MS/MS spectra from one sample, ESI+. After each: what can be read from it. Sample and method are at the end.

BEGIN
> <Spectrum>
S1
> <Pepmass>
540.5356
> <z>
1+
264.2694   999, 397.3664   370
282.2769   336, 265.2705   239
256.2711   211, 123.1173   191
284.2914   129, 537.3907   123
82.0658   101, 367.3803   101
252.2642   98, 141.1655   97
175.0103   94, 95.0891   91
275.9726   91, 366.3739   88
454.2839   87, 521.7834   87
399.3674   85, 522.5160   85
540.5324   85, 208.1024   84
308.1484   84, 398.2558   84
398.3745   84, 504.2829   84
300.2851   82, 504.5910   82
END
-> The ion is C34H70NO3+. RT 8.9 min.
Fragment ions: 82.0658: C5H8N+; 123.1173: C9H15+; 264.2694: C18H34N+; 282.2769: C18H36NO+; 366.3739: C24H48NO+; 397.3664: C25H49O3+; 540.5324: C34H70NO3+ precursor

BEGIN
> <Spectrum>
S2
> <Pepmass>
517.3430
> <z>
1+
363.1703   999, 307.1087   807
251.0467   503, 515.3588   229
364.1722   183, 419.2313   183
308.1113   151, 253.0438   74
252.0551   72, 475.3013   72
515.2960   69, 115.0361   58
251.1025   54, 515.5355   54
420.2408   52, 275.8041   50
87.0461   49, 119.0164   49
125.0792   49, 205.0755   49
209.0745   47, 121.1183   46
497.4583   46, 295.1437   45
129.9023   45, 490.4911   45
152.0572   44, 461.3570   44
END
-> C31H50O4P+; most likely C31H49O4P as [M+H]+. No structure assigned. Class: Organic phosphoric acids and derivatives. RT 10.4 min.
Structure candidates for C31H49O4P [M+H]+, most likely first: CC(C)OP(=O)(Oc1ccc(C(C)(C)C)cc1C(C)(C)C)Oc1ccc(C(C)(C)C)cc1C(C)(C)C (in silico), p=0.14; CCCOP(=O)(Oc1ccc(C(C)(C)C)cc1C(C)(C)C)Oc1ccc(C(C)(C)C)cc1C(C)(C)C (in silico), p=0.06; not listed, p=0.80
Fragment ions: 251.0467: C12H12O4P+; 295.1437: C16H24O3P+; 307.1087: C16H20O4P+; 363.1703: C20H28O4P+; 419.2313: C24H36O4P+; 475.3013: C28H44O4P+

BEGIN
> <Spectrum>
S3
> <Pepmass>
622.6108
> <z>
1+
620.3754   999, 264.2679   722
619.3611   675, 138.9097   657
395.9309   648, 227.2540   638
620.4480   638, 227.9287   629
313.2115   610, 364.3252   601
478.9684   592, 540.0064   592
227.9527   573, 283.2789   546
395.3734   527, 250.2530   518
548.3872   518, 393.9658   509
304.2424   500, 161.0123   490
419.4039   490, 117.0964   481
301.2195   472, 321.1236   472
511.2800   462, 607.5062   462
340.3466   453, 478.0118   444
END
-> [M+H]+ of Cer 40:1;O2, C40H79NO3 (rule-based lipid annotation). Sum composition; the individual chains are not resolved. RT 12.3 min.
Fragment ions: 250.2530: C17H32N+; 264.2679: C18H34N+

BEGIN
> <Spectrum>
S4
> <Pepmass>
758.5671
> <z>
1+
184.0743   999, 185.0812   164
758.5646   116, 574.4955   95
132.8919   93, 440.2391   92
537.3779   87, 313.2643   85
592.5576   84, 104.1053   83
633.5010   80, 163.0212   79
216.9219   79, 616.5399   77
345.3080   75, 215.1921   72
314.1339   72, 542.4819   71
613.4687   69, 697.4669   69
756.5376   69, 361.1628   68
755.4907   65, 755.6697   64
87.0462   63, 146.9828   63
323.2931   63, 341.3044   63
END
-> Lipid PC 34:2 (C42H80NO8P, [M+H]+); chains and positions are not fixed. RT 12.7 min.
Fragment ions: 185.0812: C9H13O4+; 314.1339: C11H25NO7P+; 323.2931: C21H39O2+; 341.3044: C21H41O3+; 440.2391: C19H39NO8P+; 616.5399: C36H75NO4P+; 633.5010: C39H70O4P+; 758.5646: C42H81NO8P+ precursor

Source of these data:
Species named by the depositors: Homo sapiens
MS platform: maXis
Preparation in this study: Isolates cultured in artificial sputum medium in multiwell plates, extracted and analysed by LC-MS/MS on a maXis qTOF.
Material: culture
Medium: artificial sputum medium
Title: CF Strains ASM Media
Tags: Cystic Fibrosis, isolates, pathogen
Accession: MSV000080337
